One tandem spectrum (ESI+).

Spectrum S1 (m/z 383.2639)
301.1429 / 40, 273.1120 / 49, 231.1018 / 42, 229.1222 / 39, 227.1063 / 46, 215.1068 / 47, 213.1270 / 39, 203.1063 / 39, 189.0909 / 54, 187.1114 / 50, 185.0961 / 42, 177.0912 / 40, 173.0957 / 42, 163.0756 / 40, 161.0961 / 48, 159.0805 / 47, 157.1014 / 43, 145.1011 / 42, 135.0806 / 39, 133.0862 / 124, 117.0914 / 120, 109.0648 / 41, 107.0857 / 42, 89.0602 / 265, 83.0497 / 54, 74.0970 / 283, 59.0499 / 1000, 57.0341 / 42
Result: Ion C18H39O8+, likely [M+H]+ of C18H38O8; structure open. Likely class: Organooxygen compounds. Estimated probability 0.94. Observed at 271 s.
Assigned peaks: m/z 57.0341 C3H5O+; m/z 59.0499 C3H7O+; m/z 83.0497 C5H7O+; m/z 89.0602 C4H9O2+; m/z 107.0857 C8H11+; m/z 109.0648 C7H9O+; m/z 117.0914 C6H13O2+; m/z 133.0862 C6H13O3+; m/z 145.1011 C11H13+; m/z 157.1014 C12H13+; m/z 159.0805 C11H11O+; m/z 161.0961 C11H13O+; m/z 173.0957 C12H13O+; m/z 185.0961 C13H13O+ loss of C5H26O7; m/z 187.1114 C13H15O+ loss of C5H24O7; m/z 189.0909 C12H13O2+ loss of C6H26O6

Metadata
Source given for the study: environmental samples
Mass spectrometer: Q Exactive HF
Preparation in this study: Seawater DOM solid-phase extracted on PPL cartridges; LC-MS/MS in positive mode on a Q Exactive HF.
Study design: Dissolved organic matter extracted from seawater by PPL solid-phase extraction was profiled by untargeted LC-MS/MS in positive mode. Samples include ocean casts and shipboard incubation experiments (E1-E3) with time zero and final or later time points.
Extract: PPL solid-phase extraction
Material: seawater dissolved organic matter
Method: LC-MS/MS positive mode, Q Exactive HF
Setting: ocean cast 12
Data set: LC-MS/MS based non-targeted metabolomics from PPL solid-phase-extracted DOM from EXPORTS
